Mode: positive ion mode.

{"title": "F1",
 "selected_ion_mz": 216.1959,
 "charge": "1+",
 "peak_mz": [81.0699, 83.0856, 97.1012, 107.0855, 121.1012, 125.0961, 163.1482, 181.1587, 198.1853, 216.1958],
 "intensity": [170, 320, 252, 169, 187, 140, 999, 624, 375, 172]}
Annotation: Ion formula C12H26NO2+; adduct and structure open. (p = 1.00). RT = 14.9 min.
Annotated peaks: 81.0699 C6H9+ | 83.0856 C6H11+ | 97.1012 C7H13+ | 107.0855 C8H11+ | 121.1012 C9H13+ loss of C3H13NO2 | 163.1482 C12H19+ loss of 2 H2O + NH3 | 181.1587 C12H21O+ loss of H2O + NH3 | 198.1853 C12H24NO+ loss of H2O | 216.1958 C12H26NO2+ precursor

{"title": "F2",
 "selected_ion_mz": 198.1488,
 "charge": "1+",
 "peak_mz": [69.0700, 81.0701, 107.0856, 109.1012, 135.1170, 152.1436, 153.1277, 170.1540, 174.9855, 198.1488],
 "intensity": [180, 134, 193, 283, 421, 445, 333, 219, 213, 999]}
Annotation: Ion formula C11H20NO2+; adduct and structure open. (p = 1.00). RT = 13.8 min.
Annotated peaks: 69.0700 C5H9+ | 81.0701 C6H9+ | 107.0856 C8H11+ loss of C3H9NO2 | 109.1012 C8H13+ loss of C3H7NO2 | 135.1170 C10H15+ loss of CH5NO2 | 152.1436 C10H18N+ loss of CH2O2 | 153.1277 C10H17O+ loss of CH3NO | 170.1540 C10H20NO+ loss of CO | 198.1488 C11H20NO2+ precursor

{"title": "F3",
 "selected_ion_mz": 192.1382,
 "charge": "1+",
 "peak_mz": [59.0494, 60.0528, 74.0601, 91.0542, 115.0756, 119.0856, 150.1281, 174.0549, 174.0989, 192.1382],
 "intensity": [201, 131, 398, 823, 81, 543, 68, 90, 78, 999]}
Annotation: Ion C12H18NO+, likely [M+H]+ of C12H17NO; structure open. (p = 0.93). RT = 15.2 min.
Annotated peaks: 59.0494 C3H7O+ | 74.0601 C3H8NO+ | 91.0542 C7H7+ | 119.0856 C9H11+ loss of C3H7NO | 150.1281 C10H16N+ loss of C2H2O | 192.1382 C12H18NO+ precursor
Possible structures for C12H17NO [M+H]+ (probability): N-methyl-N-(1-phenylpropan-2-yl)acetamide, CC(=O)N(C)C(C)Cc1ccccc1, p=0.48 | none of these, p=0.52

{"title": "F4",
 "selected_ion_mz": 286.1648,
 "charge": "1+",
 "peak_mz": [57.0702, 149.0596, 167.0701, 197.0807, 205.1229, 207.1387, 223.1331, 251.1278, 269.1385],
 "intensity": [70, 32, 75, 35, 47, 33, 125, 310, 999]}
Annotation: Ion formula C14H24NO5+; adduct and structure open. (p = 1.00). RT = 14.4 min.
Annotated peaks: 57.0702 C4H9+ | 167.0701 C9H11O3+ | 205.1229 C13H17O2+ loss of CH7NO3 | 223.1331 C13H19O3+ loss of CH5NO2 | 251.1278 C14H19O4+ loss of H2O + NH3 | 269.1385 C14H21O5+ loss of NH3

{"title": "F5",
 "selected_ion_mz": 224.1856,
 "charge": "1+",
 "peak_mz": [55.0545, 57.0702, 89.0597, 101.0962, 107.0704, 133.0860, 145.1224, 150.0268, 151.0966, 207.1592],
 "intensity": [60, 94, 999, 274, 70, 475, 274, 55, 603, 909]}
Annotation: Best structure, with high confidence: Triethylene glycol monobutyl ether, CCCCOCCOCCOCCO (C10H22O4, [M+NH4]+). (p = 0.99). RT = 13.2 min.
Annotated peaks: 55.0545 C4H7+ | 57.0702 C4H9+ (piece *CCCC) | 89.0597 C4H9O2+ (piece *CCOCCO) | 101.0962 C6H13O+ (piece *CCOCCCC) | 107.0704 C4H11O3+ (piece *OCCOCCO) | 145.1224 C8H17O2+ (piece *CCOCCOCCCC) | 151.0966 C6H15O4+ (piece *OCCOCCOCCO) | 207.1592 C10H23O4+ loss of NH3
Possible structures for C10H22O4 [M+NH4]+ (probability): Triethylene glycol monobutyl ether, CCCCOCCOCCOCCO, p=0.99 | none of these, p=0.01

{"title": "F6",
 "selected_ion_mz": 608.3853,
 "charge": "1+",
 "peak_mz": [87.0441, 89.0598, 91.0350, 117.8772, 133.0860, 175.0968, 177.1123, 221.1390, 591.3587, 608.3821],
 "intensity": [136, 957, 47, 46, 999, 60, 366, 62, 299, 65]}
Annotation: [M+NH4]+ of C26H54O14. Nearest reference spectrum HO-PEG13-OH, OCCOCCOCCOCCOCCOCCOCCOCCOCCOCCOCCOCCOCCO; the fit is partial, so an isomer is as likely. RT = 12.3 min.
Annotated peaks: 87.0441 C4H7O2+ | 89.0598 C4H9O2+ | 133.0860 C6H13O3+ | 177.1123 C8H17O4+ | 221.1390 C10H21O5+ | 608.3821 C26H58NO14+ precursor

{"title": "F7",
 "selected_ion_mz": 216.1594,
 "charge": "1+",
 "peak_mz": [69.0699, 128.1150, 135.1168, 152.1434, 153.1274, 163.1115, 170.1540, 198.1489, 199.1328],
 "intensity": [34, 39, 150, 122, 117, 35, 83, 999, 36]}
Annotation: Ion C11H22NO3+, likely [M+H]+ of C11H21NO3; structure open. (p = 0.99). RT = 13.7 min.
Annotated peaks: 135.1168 C10H15+ loss of CH7NO3 | 152.1434 C10H18N+ loss of CH2O2 + H2O | 153.1274 C10H17O+ loss of CH5NO2 | 170.1540 C10H20NO+ loss of CH2O2 | 198.1489 C11H20NO2+ loss of H2O
Possible structures for C11H21NO3 [M+H]+ (probability): 11-amino-11-oxoundecanoic acid, NC(=O)CCCCCCCCCC(=O)O (in silico), p=0.19 | 11-amino-2-oxoundecanoic acid, NCCCCCCCCCC(=O)C(=O)O, p=0.03 | none of these, p=0.78

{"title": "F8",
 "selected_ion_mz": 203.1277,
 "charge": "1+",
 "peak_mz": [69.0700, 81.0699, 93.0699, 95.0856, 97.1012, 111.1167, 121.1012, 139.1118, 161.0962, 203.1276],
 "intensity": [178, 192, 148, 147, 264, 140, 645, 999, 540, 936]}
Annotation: Ion C10H19O4+, likely [M+H]+ of C10H18O4; structure open. (p = 0.93). RT = 14.3 min.
Annotated peaks: 69.0700 C5H9+ | 81.0699 C6H9+ | 93.0699 C7H9+ | 95.0856 C7H11+ | 97.1012 C7H13+ | 111.1167 C8H15+ loss of C2H4O4 | 121.1012 C9H13+ loss of CH6O4 | 139.1118 C9H15O+ loss of CH2O2 + H2O | 203.1276 C10H19O4+ precursor
Possible structures for C10H18O4 [M+H]+ (probability): Sebacic acid, O=C(O)CCCCCCCCC(=O)O, p=0.20 | none of these, p=0.80

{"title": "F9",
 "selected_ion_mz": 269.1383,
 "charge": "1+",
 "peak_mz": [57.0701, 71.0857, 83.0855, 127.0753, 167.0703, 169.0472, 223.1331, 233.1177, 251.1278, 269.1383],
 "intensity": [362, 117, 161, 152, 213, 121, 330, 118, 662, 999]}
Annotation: Ion formula C14H21O5+; adduct and structure open. (p = 0.99). RT = 13.2 min.
Annotated peaks: 57.0701 C4H9+ | 71.0857 C5H11+ | 83.0855 C6H11+ | 127.0753 C7H11O2+ | 167.0703 C9H11O3+ | 223.1331 C13H19O3+ loss of CH2O2 | 233.1177 C14H17O3+ loss of 2 H2O | 251.1278 C14H19O4+ loss of H2O | 269.1383 C14H21O5+ precursor

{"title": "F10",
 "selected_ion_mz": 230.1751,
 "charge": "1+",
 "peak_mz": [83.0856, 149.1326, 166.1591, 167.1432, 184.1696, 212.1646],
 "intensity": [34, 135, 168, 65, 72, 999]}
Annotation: Ion C12H24NO3+, likely [M+H]+ of C12H23NO3; structure open. (p = 0.98). RT = 14.7 min.
Annotated peaks: 149.1326 C11H17+ loss of CH7NO3 | 166.1591 C11H20N+ loss of CH2O2 + H2O | 167.1432 C11H19O+ loss of CH5NO2 | 184.1696 C11H22NO+ loss of CH2O2 | 212.1646 C12H22NO2+ loss of H2O
Possible structures for C12H23NO3 [M+H]+ (probability): 12-amino-12-oxododecanoic acid, NC(=O)CCCCCCCCCCC(=O)O (in silico), p=0.21 | none of these, p=0.79

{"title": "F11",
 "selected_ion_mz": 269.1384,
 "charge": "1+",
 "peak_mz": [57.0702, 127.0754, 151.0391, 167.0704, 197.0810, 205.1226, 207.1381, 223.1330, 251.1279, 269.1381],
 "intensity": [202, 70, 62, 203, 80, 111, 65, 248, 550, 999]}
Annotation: Ion formula C14H21O5+; adduct and structure open. (p = 1.00). RT = 14.3 min.
Annotated peaks: 57.0702 C4H9+ | 127.0754 C7H11O2+ | 151.0391 C8H7O3+ | 167.0704 C9H11O3+ | 197.0810 C10H13O4+ loss of C4H8O | 205.1226 C13H17O2+ loss of CH2O2 + H2O | 207.1381 C13H19O2+ loss of CH2O3 | 223.1330 C13H19O3+ loss of CH2O2 | 251.1279 C14H19O4+ loss of H2O | 269.1381 C14H21O5+ precursor

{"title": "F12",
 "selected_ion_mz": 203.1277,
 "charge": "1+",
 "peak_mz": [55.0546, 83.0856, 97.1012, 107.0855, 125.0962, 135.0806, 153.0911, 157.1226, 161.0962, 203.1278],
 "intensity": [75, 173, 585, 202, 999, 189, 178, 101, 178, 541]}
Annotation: Ion formula C10H19O4+; adduct and structure open. (p = 1.00). RT = 15.4 min.
Annotated peaks: 55.0546 C4H7+ | 83.0856 C6H11+ | 97.1012 C7H13+ | 107.0855 C8H11+ loss of C2H8O4 | 125.0962 C8H13O+ loss of C2H6O3 | 135.0806 C9H11O+ loss of CH8O3 | 153.0911 C9H13O2+ loss of CH6O2 | 157.1226 C9H17O2+ loss of CH2O2 | 203.1278 C10H19O4+ precursor

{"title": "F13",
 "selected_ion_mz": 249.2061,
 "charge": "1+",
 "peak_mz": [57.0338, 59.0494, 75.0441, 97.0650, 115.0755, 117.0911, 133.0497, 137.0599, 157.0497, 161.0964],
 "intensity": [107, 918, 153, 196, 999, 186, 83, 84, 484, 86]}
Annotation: Ion C13H29O4+, likely [M+H]+ of C13H28O4; structure open. (p = 0.97). RT = 12.0 min.
Annotated peaks: 57.0338 C3H5O+ | 59.0494 C3H7O+ | 75.0441 C3H7O2+ | 97.0650 C6H9O+ | 115.0755 C6H11O2+ | 117.0911 C6H13O2+

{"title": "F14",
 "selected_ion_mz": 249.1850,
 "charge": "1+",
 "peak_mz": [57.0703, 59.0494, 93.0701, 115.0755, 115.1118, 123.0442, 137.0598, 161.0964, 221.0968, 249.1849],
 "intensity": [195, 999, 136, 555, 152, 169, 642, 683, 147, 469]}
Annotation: Ion formula C16H25O2+; adduct and structure open. (p = 0.98). RT = 11.7 min.
Annotated peaks: 57.0703 C4H9+ | 59.0494 C3H7O+ | 93.0701 C7H9+ | 115.0755 C6H11O2+ | 115.1118 C7H15O+ | 123.0442 C7H7O2+ | 137.0598 C8H9O2+ | 161.0964 C11H13O+ loss of C5H12O | 249.1849 C16H25O2+ precursor

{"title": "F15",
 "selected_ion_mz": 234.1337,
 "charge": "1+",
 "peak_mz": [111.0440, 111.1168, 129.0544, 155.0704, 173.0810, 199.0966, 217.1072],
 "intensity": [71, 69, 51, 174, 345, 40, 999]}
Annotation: Ion formula C10H20NO5+; adduct and structure open. (p = 1.00). RT = 11.9 min.
Annotated peaks: 111.0440 C6H7O2+ | 111.1168 C8H15+ | 129.0544 C6H9O3+ | 155.0704 C8H11O3+ loss of C2H9NO2 | 173.0810 C8H13O4+ loss of C2H7NO | 199.0966 C10H15O4+ loss of H2O + NH3 | 217.1072 C10H17O5+ loss of NH3

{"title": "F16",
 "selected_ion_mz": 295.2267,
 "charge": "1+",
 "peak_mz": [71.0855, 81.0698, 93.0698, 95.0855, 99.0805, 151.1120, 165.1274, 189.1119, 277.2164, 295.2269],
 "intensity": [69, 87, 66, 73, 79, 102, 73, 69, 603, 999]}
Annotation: Ion formula C18H31O3+; adduct and structure open. (p = 1.00). RT = 15.0 min.
Annotated peaks: 71.0855 C5H11+ | 81.0698 C6H9+ | 93.0698 C7H9+ | 95.0855 C7H11+ | 99.0805 C6H11O+ | 151.1120 C10H15O+ | 165.1274 C11H17O+ | 277.2164 C18H29O2+ loss of H2O | 295.2269 C18H31O3+ precursor

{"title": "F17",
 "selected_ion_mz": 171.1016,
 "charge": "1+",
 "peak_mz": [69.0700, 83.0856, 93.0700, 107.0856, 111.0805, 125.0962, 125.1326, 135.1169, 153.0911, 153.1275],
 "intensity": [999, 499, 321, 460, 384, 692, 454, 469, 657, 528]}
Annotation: Ion formula C9H15O3+; adduct and structure open. (p = 0.91). RT = 11.9 min.
Annotated peaks: 69.0700 C5H9+ | 83.0856 C6H11+ loss of C3H4O3 | 93.0700 C7H9+ loss of C2H6O3 | 107.0856 C8H11+ loss of CH2O2 + H2O | 111.0805 C7H11O+ loss of C2H4O2 | 125.0962 C8H13O+ loss of CH2O2 | 153.0911 C9H13O2+ loss of H2O

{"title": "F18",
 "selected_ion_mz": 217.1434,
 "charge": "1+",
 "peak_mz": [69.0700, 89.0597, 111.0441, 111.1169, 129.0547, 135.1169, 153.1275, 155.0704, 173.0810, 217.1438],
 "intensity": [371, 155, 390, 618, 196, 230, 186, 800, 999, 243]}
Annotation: Ion formula C11H21O4+; adduct and structure open. (p = 0.96). RT = 15.3 min.
Annotated peaks: 69.0700 C5H9+ | 89.0597 C4H9O2+ | 111.0441 C6H7O2+ | 111.1169 C8H15+ | 129.0547 C6H9O3+ loss of C5H12O | 135.1169 C10H15+ loss of CH6O4 | 153.1275 C10H17O+ loss of CH2O2 + H2O | 155.0704 C8H11O3+ loss of C3H10O | 173.0810 C8H13O4+ loss of C3H8 | 217.1438 C11H21O4+ precursor

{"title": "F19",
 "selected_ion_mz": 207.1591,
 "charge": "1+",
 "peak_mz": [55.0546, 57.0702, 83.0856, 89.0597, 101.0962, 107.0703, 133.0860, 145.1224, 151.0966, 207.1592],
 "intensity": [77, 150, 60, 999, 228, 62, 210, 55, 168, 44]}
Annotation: Ion formula C10H23O4+; adduct and structure open. (p = 1.00). RT = 13.2 min.
Annotated peaks: 55.0546 C4H7+ | 57.0702 C4H9+ | 83.0856 C6H11+ | 89.0597 C4H9O2+ | 101.0962 C6H13O+ | 107.0703 C4H11O3+ | 133.0860 C6H13O3+ loss of C4H10O | 145.1224 C8H17O2+ loss of C2H6O2 | 151.0966 C6H15O4+ loss of C4H8 | 207.1592 C10H23O4+ precursor

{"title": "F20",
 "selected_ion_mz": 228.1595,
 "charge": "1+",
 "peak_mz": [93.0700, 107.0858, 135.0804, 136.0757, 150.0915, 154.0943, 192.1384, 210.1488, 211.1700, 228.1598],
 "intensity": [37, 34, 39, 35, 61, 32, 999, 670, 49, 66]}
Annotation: Ion formula C12H22NO3+; adduct and structure open. (p = 0.98). RT = 14.3 min.
Annotated peaks: 150.0915 C9H12NO+ loss of C3H10O2 | 192.1384 C12H18NO+ loss of 2 H2O | 210.1488 C12H20NO2+ loss of H2O | 228.1598 C12H22NO3+ precursor

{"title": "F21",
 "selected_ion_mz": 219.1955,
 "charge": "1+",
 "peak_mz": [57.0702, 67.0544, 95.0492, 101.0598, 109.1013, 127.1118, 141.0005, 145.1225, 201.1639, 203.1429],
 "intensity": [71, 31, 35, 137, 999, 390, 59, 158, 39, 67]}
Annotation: Ion C12H27O3+, likely [M+H]+ of C12H26O3; structure open. (p = 0.93). RT = 14.8 min.
Annotated peaks: 57.0702 C4H9+ | 101.0598 C5H9O2+ | 109.1013 C8H13+ | 145.1225 C8H17O2+ loss of C4H10O

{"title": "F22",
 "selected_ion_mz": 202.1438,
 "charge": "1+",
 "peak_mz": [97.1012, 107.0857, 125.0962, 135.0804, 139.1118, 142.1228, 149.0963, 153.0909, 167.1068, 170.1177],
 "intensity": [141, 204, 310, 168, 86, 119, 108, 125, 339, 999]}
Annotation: Ion formula C10H20NO3+; adduct and structure open. (p = 1.00). RT = 13.5 min.
Annotated peaks: 97.1012 C7H13+ | 107.0857 C8H11+ loss of C2H9NO3 | 125.0962 C8H13O+ loss of C2H7NO2 | 135.0804 C9H11O+ loss of CH9NO2 | 139.1118 C9H15O+ loss of CH5NO2 | 142.1228 C8H16NO+ loss of C2H4O2 | 149.0963 C10H13O+ loss of 2 H2O + NH3 | 153.0909 C9H13O2+ loss of CH7NO | 167.1068 C10H15O2+ loss of H2O + NH3 | 170.1177 C9H16NO2+ loss of CH4O

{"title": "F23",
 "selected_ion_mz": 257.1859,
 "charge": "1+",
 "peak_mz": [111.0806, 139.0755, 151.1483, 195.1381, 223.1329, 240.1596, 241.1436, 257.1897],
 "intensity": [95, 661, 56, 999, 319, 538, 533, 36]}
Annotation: Ion C13H25N2O3+, likely [M+NH4]+ of C13H21NO3; structure open. (p = 0.83). RT = 13.8 min.
Annotated peaks: 111.0806 C7H11O+ | 139.0755 C8H11O2+ | 151.1483 C11H19+ | 195.1381 C12H19O2+ loss of CH6N2O | 240.1596 C13H22NO3+ loss of NH3

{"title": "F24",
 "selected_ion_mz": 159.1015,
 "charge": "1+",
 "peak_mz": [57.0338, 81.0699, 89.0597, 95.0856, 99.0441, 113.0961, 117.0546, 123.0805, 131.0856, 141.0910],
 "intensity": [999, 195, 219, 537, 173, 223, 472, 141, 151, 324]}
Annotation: Ion C8H15O3+, likely [M+H]+ of C8H14O3; structure open. (p = 0.94). RT = 12.7 min.
Annotated peaks: 57.0338 C3H5O+ | 81.0699 C6H9+ loss of C2H6O3 | 89.0597 C4H9O2+ loss of C4H6O | 95.0856 C7H11+ loss of CH2O2 + H2O | 99.0441 C5H7O2+ loss of C3H8O | 113.0961 C7H13O+ loss of CH2O2 | 117.0546 C5H9O3+ loss of C3H6 | 123.0805 C8H11O+ loss of 2 H2O | 141.0910 C8H13O2+ loss of H2O

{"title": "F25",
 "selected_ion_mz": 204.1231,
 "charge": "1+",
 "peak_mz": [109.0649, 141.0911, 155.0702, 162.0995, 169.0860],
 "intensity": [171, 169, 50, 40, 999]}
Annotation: Ion formula C9H18NO4+; adduct and structure open. (p = 1.00). RT = 13.8 min.
Annotated peaks: 109.0649 C7H9O+ loss of C2H9NO3 | 141.0911 C8H13O2+ loss of CH5NO2 | 155.0702 C8H11O3+ loss of CH7NO | 169.0860 C9H13O3+ loss of H2O + NH3

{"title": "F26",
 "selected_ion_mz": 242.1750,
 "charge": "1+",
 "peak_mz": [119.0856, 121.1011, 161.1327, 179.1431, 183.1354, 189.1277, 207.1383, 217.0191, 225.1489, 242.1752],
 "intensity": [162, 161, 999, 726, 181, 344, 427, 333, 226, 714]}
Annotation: Ion formula C13H24NO3+; adduct and structure open. (p = 1.00). RT = 14.5 min.
Annotated peaks: 119.0856 C9H11+ | 121.1011 C9H13+ | 161.1327 C12H17+ loss of CH7NO3 | 179.1431 C12H19O+ loss of CH5NO2 | 189.1277 C13H17O+ loss of 2 H2O + NH3 | 207.1383 C13H19O2+ loss of H2O + NH3 | 225.1489 C13H21O3+ loss of NH3 | 242.1752 C13H24NO3+ precursor

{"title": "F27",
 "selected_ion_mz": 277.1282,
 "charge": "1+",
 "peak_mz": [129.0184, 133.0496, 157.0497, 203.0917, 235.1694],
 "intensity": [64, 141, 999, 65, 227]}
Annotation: Level 2: Triethyl citrate | C12H20O7 | [M+H]+ | O(CC)C(=O)CC(O)(CC(=O)OCC)C(=O)OCC. RT = 15.3 min.
Annotated peaks: 129.0184 C5H5O4+ | 133.0496 C5H9O4+ | 157.0497 C7H9O4+ | 203.0917 C9H15O5+ loss of C3H6O2

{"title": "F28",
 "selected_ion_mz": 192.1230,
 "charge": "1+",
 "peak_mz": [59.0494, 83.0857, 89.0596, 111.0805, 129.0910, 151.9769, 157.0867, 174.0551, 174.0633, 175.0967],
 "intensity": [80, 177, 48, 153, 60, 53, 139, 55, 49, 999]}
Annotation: Ion C8H18NO4+, likely [M+NH4]+ of C8H14O4; structure open. (p = 0.94). RT = 11.7 min.
Annotated peaks: 59.0494 C3H7O+ | 83.0857 C6H11+ | 89.0596 C4H9O2+ | 111.0805 C7H11O+ loss of CH7NO3 | 129.0910 C7H13O2+ loss of CH5NO2 | 157.0867 C8H13O3+ loss of H2O + NH3 | 175.0967 C8H15O4+ loss of NH3
Possible structures for C8H14O4 [M+NH4]+ (probability): Suberic acid, O=C(O)CCCCCCC(=O)O, p=0.24 | 2-Ethyladipic acid, CCC(CCCC(=O)O)C(=O)O, p=0.04 | 2-Propylglutaric acid, CCCC(CCC(=O)O)C(=O)O, p=0.03 | none of these, p=0.69

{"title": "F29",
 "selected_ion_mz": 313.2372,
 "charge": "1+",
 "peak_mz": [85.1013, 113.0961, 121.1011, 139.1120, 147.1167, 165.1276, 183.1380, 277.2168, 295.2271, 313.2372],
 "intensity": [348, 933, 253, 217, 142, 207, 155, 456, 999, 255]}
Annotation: Ion formula C18H33O4+; adduct and structure open. (p = 0.99). RT = 15.0 min.
Annotated peaks: 85.1013 C6H13+ | 113.0961 C7H13O+ | 121.1011 C9H13+ | 139.1120 C9H15O+ | 147.1167 C11H15+ | 165.1276 C11H17O+ | 183.1380 C11H19O2+ | 277.2168 C18H29O2+ loss of 2 H2O | 295.2271 C18H31O3+ loss of H2O | 313.2372 C18H33O4+ precursor

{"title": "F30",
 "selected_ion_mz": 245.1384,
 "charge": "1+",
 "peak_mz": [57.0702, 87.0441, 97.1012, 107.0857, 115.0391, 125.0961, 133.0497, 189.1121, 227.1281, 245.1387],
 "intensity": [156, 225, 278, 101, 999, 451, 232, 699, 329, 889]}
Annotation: Ion formula probably C12H21O5+. (p = 0.77). RT = 12.7 min.
Annotated peaks: 57.0702 C4H9+ | 87.0441 C4H7O2+ | 97.1012 C7H13+ | 107.0857 C8H11+ | 115.0391 C5H7O3+ | 125.0961 C8H13O+ | 133.0497 C5H9O4+ | 189.1121 C9H17O4+ loss of C3H4O | 227.1281 C12H19O4+ loss of H2O | 245.1387 C12H21O5+ precursor

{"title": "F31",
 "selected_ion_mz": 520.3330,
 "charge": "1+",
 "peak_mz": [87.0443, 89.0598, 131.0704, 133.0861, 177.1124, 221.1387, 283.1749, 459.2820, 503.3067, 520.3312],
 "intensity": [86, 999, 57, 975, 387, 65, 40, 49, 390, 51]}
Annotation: Level 3: C22H46O12 | [M+NH4]+ | undecaethylene glycol or isomer | C(COCCOCCOCCOCCO)OCCOCCOCCOCCOCCOCCO. RT = 11.7 min.
Annotated peaks: 87.0443 C4H7O2+ | 89.0598 C4H9O2+ | 131.0704 C6H11O3+ | 133.0861 C6H13O3+ | 177.1124 C8H17O4+ | 221.1387 C10H21O5+ | 503.3067 C22H47O12+ loss of NH3 | 520.3312 C22H50NO12+ precursor

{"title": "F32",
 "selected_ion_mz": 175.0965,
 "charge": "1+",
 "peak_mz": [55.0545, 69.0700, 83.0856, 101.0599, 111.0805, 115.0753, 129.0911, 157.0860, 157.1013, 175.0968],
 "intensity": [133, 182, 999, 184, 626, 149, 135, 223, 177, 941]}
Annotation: Ion formula C8H15O4+; adduct and structure open. Class: Fatty Acyls. (p = 1.00) Possibly an in-source product of F28. RT = 11.6 min.
Annotated peaks: 55.0545 C4H7+ | 69.0700 C5H9+ | 83.0856 C6H11+ loss of C2H4O4 | 101.0599 C5H9O2+ loss of C3H6O2 | 111.0805 C7H11O+ loss of CH2O2 + H2O | 115.0753 C6H11O2+ loss of C2H4O2 | 129.0911 C7H13O2+ loss of CH2O2 | 157.0860 C8H13O3+ loss of H2O | 175.0968 C8H15O4+ precursor

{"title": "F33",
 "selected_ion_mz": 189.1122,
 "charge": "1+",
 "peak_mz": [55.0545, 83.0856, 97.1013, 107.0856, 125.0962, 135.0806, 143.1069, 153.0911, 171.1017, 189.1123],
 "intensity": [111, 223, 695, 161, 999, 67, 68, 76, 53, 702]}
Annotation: Ion formula C9H17O4+; adduct and structure open. (p = 1.00). RT = 13.1 min.
Annotated peaks: 55.0545 C4H7+ | 83.0856 C6H11+ | 97.1013 C7H13+ loss of C2H4O4 | 107.0856 C8H11+ loss of CH6O4 | 125.0962 C8H13O+ loss of CH2O2 + H2O | 135.0806 C9H11O+ loss of 3 H2O | 143.1069 C8H15O2+ loss of CH2O2 | 153.0911 C9H13O2+ loss of 2 H2O | 171.1017 C9H15O3+ loss of H2O | 189.1123 C9H17O4+ precursor

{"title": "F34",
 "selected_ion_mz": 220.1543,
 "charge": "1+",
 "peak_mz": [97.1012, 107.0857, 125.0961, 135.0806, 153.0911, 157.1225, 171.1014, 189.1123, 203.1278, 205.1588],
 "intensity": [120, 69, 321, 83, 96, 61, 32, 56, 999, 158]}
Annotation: Ion C10H22NO4+, likely [M+NH4]+ of C10H18O4; structure open. (p = 0.98). RT = 15.4 min.
Annotated peaks: 97.1012 C7H13+ | 107.0857 C8H11+ | 125.0961 C8H13O+ loss of C2H9NO3 | 135.0806 C9H11O+ loss of CH11NO3 | 153.0911 C9H13O2+ loss of CH9NO2 | 157.1225 C9H17O2+ loss of CH5NO2 | 189.1123 C9H17O4+ loss of CH5N | 203.1278 C10H19O4+ loss of NH3
Possible structures for C10H18O4 [M+NH4]+ (probability): COC(=O)CCCCCCCC(=O)O, p=0.23 | Sebacic acid, O=C(O)CCCCCCCCC(=O)O, p=0.21 | none of these, p=0.56

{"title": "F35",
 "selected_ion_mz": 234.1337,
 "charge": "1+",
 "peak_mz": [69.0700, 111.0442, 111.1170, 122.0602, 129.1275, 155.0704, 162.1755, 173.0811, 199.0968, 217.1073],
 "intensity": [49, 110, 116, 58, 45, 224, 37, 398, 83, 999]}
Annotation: Ion formula C10H20NO5+; adduct and structure open. (p = 1.00). RT = 13.0 min.
Annotated peaks: 69.0700 C5H9+ | 111.0442 C6H7O2+ | 111.1170 C8H15+ | 129.1275 C8H17O+ | 155.0704 C8H11O3+ loss of C2H9NO2 | 173.0811 C8H13O4+ loss of C2H7NO | 199.0968 C10H15O4+ loss of H2O + NH3 | 217.1073 C10H17O5+ loss of NH3

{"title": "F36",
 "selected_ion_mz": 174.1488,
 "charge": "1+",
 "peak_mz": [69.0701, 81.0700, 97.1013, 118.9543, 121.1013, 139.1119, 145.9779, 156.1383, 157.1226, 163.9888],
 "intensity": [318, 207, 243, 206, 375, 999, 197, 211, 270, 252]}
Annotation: Ion formula C9H20NO2+; adduct and structure open. Class: Lactones. (p = 1.00). RT = 11.3 min.
Annotated peaks: 69.0701 C5H9+ | 81.0700 C6H9+ loss of C3H11NO2 | 97.1013 C7H13+ loss of C2H7NO2 | 121.1013 C9H13+ loss of 2 H2O + NH3 | 139.1119 C9H15O+ loss of H2O + NH3 | 156.1383 C9H18NO+ loss of H2O | 157.1226 C9H17O2+ loss of NH3

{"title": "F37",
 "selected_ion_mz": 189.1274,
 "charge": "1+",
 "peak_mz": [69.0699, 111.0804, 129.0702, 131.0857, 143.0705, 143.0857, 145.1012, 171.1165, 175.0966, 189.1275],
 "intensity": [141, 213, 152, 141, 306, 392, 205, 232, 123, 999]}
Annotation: Ion formula C13H17O+; adduct and structure open. (p = 1.00). RT = 15.3 min.
Annotated peaks: 69.0699 C5H9+ | 111.0804 C7H11O+ loss of C6H6 | 129.0702 C10H9+ loss of C3H8O | 131.0857 C10H11+ loss of C3H6O | 143.0857 C11H11+ loss of C2H6O | 145.1012 C11H13+ loss of C2H4O | 171.1165 C13H15+ loss of H2O | 189.1275 C13H17O+ precursor

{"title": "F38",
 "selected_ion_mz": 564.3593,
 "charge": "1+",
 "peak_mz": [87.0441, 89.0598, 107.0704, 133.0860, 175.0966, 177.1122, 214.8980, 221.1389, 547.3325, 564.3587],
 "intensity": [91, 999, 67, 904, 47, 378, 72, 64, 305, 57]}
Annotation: Level 3: C24H50O13 | [M+NH4]+ | dodecaethylene glycol or isomer | C(COCCOCCOCCOCCOCCOCCOCCOCCO)OCCOCCOCCO. RT = 12.0 min.
Annotated peaks: 87.0441 C4H7O2+ | 89.0598 C4H9O2+ | 133.0860 C6H13O3+ | 175.0966 C8H15O4+ | 177.1122 C8H17O4+ | 221.1389 C10H21O5+ | 547.3325 C24H51O13+ loss of NH3 | 564.3587 C24H54NO13+ precursor

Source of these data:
Method: laboratory 24
Run type: blank
Study: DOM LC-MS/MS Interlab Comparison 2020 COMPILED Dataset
Tags: Dissolved Organic Matter, interlab comparison
MassIVE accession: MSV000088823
